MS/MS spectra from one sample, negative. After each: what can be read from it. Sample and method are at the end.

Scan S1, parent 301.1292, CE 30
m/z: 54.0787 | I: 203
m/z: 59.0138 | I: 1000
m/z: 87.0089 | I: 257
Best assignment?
Assigned ions: 87.0089 C3H3O3-, 59.0138 C2H3O2-. Composition C14H21O7-; not identified further. Retention time: 17.5 min.

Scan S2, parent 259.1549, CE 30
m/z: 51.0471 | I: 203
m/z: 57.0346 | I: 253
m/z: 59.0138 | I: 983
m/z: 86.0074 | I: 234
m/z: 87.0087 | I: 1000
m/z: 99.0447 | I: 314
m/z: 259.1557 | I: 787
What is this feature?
Composition C13H23O5-; not identified further. Retention time: 17.5 min.

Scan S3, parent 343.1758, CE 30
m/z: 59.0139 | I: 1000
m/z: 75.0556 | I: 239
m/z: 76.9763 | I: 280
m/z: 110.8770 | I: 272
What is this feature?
Composition C17H27O7-; not identified further. Retention time: 17.5 min.

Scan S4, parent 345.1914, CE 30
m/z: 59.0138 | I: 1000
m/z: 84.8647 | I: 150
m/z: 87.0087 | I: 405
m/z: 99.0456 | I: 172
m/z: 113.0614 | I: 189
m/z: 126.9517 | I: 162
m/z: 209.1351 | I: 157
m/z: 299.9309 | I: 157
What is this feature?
Main product ions: 87.0087 C3H3O3-, 59.0138 C2H3O2-. Composition C17H29O7-; not identified further. Retention time: 17.5 min.

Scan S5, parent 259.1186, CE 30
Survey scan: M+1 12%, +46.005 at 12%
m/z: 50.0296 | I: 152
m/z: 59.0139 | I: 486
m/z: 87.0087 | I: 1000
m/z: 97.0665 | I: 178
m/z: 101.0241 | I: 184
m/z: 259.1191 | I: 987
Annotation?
Fragment formulas: 101.0241 C4H5O3-, 87.0087 C3H3O3-, 59.0139 C2H3O2-. Composition C12H19O6-; not identified further. Retention time: 17.6 min.

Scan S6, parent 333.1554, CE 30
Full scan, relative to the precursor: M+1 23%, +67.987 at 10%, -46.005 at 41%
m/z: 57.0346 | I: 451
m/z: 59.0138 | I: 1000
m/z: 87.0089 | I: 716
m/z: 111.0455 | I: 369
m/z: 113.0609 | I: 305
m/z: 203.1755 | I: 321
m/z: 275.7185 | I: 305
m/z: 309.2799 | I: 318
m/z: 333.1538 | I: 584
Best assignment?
Composition C15H25O8-; not identified further. Retention time: 17.6 min.

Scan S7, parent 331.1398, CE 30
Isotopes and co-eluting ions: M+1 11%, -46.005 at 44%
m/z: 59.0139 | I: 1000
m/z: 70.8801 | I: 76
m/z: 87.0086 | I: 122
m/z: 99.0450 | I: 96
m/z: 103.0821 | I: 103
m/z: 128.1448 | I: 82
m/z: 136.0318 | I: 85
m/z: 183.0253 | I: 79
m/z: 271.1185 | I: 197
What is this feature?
Main product ions: 271.1185 C13H19O6-, 99.0450 C5H7O2-, 87.0086 C3H3O3-, 59.0139 C2H3O2-. Composition C15H23O8-; not identified further. Retention time: 17.6 min.

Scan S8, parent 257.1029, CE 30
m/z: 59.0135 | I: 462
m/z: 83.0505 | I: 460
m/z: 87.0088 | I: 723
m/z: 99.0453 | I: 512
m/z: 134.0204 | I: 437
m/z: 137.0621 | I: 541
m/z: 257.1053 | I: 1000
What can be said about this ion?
Fragments: 99.0453 C5H7O2-, 87.0088 C3H3O3-. Composition C12H17O6-; not identified further. Retention time: 17.6 min.

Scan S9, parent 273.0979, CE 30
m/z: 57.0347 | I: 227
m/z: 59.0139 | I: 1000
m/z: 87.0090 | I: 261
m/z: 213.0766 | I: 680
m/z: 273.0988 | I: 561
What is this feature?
Composition C12H17O7-; not identified further. Retention time: 17.6 min.

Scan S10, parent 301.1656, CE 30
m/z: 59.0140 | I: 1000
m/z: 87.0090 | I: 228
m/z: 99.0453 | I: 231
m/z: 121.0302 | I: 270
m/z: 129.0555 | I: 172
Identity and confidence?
Peaks explained: 129.0555 C6H9O3-, 121.0302 C7H5O2-, 99.0453 C5H7O2-, 87.0090 C3H3O3-, 59.0140 C2H3O2-. Composition C15H25O6-; not identified further. Retention time: 17.6 min.

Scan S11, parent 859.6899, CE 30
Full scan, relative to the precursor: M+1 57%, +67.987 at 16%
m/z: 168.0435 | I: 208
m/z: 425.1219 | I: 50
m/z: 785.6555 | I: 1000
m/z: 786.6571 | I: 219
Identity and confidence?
Lipid SM 41:1;O2 (C46H93N2O6P, [M+CH3COO]-); chains and positions are not fixed. Retention time: 17.6 min.

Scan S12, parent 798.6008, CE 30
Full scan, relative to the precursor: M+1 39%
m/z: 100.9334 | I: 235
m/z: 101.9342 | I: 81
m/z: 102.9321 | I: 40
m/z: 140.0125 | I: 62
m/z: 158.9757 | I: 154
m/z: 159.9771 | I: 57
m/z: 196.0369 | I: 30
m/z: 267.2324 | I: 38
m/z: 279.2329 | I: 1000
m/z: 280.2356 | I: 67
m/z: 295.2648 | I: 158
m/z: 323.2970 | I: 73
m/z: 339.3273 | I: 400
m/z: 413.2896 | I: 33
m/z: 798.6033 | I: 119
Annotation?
Lipid: PE 18:2_22:0 (C45H86NO8P, [M-H]-). Retention time: 17.6 min.

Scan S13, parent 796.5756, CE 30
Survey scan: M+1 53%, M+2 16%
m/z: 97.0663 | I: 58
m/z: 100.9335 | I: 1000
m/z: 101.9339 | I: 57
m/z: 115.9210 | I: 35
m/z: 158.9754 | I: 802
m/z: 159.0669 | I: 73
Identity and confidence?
Unknown. Retention time: 17.6 min.

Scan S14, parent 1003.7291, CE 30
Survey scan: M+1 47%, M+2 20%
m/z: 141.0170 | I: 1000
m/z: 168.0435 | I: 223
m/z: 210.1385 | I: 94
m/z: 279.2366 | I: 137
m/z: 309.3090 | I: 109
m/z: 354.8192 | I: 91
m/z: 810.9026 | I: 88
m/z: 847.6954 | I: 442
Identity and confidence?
Unknown. Retention time: 17.6 min.

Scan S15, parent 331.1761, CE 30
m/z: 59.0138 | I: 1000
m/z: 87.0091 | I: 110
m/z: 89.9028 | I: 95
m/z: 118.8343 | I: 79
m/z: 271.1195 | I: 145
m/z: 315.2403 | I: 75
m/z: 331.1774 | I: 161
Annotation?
Assigned ions: 271.1195 C13H19O6-, 87.0091 C3H3O3-, 59.0138 C2H3O2-. Composition C16H27O7-; not identified further. Retention time: 17.6 min.

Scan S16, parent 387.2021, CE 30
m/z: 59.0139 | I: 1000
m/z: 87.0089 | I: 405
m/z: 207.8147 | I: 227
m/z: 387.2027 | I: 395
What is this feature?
Assigned ions: 87.0089 C3H3O3-, 59.0139 C2H3O2-. Composition C19H31O8-; not identified further. Retention time: 17.6 min.

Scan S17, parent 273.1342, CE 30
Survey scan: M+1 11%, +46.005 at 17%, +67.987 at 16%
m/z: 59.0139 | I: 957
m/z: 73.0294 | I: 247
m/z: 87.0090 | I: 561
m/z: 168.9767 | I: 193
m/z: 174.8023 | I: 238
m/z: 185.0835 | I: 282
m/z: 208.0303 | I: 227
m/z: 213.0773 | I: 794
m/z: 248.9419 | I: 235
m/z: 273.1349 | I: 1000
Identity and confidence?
Main product ions: 213.0773 C10H13O5-, 87.0090 C3H3O3-, 73.0294 C3H5O2-, 59.0139 C2H3O2-. Composition C13H21O6-; not identified further. Retention time: 17.6 min.

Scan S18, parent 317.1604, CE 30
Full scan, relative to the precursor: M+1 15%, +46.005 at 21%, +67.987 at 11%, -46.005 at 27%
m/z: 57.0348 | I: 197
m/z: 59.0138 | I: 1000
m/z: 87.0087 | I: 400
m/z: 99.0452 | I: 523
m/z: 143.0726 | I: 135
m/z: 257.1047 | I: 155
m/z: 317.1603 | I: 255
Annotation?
Composition C15H25O7-; not identified further. Retention time: 17.6 min.

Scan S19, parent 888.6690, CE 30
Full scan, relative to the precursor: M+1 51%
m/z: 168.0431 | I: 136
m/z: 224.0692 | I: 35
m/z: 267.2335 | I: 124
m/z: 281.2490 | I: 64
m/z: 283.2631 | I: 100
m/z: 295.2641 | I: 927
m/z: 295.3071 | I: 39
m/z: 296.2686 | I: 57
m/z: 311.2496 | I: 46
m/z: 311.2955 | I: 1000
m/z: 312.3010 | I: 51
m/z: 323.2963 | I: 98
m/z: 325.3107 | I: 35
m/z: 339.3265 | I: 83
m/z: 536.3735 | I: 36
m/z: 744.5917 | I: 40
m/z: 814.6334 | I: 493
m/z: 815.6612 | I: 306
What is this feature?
Head-group and chain ions give phosphatidylcholine: PC 19:1_20:0, C47H92NO8P, [M+CH3COO]-. Retention time: 17.6 min.

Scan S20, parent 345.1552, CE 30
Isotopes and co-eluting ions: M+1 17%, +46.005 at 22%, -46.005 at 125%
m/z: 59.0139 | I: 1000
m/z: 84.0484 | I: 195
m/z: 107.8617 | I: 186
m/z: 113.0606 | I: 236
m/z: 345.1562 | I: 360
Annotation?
Composition C16H25O8-; not identified further. Retention time: 17.6 min.

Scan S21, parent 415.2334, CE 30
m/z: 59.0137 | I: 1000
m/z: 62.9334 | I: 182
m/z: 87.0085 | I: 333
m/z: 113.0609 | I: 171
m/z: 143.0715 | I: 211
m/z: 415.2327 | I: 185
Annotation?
Fragment formulas: 87.0085 C3H3O3-, 59.0137 C2H3O2-. Composition C21H35O8-; not identified further. Retention time: 17.6 min.

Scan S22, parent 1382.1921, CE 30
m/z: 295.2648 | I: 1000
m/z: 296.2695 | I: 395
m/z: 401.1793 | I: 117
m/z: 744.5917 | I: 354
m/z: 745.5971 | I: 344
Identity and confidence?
Not annotated. Retention time: 17.6 min.

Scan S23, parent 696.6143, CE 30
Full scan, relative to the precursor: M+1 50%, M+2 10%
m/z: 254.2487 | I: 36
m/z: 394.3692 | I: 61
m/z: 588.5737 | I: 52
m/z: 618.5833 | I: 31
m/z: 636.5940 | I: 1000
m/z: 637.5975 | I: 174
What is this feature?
Main product ions: 636.5940 C40H78NO4-, 588.5737 C39H74NO2-, 394.3692 C25H48NO2-. Composition C42H82NO6-; not identified further. Retention time: 17.6 min.

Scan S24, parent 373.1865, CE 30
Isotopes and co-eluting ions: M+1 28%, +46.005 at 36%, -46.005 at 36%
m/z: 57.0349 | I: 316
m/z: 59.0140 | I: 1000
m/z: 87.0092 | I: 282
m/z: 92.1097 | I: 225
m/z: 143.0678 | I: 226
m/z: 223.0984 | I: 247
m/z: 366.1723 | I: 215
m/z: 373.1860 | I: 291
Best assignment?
Composition C18H29O8-; not identified further. Retention time: 17.6 min.

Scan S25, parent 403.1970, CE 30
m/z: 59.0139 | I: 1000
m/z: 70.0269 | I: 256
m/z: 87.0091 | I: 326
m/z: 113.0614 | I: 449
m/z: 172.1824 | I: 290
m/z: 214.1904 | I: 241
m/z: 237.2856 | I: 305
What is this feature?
Composition C19H31O9-; not identified further. Retention time: 17.6 min.

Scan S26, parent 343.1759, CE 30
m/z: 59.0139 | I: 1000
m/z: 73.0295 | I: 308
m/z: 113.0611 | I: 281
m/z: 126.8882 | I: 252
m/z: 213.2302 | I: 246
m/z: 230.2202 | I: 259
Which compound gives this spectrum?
Fragments: 113.0611 C6H9O2-, 73.0295 C3H5O2-, 59.0139 C2H3O2-. Composition C17H27O7-; not identified further. Retention time: 17.6 min.

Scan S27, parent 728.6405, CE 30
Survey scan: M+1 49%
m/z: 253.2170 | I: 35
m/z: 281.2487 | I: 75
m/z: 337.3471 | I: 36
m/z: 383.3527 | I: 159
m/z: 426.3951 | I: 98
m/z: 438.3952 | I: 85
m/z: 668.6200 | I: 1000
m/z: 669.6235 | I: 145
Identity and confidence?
Fragments: 668.6200 C41H82NO5-, 426.3951 C26H52NO3-, 383.3527 C24H47O3-. Ion C43H86NO7-, likely [M+CH3COO]- of C41H83NO5; structure open. Class: Sphingolipids. Retention time: 17.7 min.

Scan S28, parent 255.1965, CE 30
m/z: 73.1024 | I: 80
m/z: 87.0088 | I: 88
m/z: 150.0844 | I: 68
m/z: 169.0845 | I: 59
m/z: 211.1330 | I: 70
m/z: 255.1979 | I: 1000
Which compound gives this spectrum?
Assigned ions: 87.0088 C3H3O3-, 73.1024 C5H13-. Composition C15H27O3-; not identified further. Retention time: 17.7 min.

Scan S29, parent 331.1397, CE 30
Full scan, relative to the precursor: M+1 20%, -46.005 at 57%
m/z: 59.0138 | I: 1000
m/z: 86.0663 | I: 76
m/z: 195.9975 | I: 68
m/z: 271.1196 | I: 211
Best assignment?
Composition C15H23O8-; not identified further. Retention time: 17.7 min.

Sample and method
Source: Caenorhabditis elegans
MS platform: Thermo Orbitrap ID-X Tribrid
Study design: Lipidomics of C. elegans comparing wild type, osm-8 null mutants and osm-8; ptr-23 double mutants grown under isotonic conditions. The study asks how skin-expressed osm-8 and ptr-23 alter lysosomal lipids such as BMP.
Time: day 1 adult
Medium: NGM plates with OP50, 51 mM NaCl
Material: whole worms (day 1 adults)
Method: negative mode lipidomics, C18
Genotype: wild type
Dataset: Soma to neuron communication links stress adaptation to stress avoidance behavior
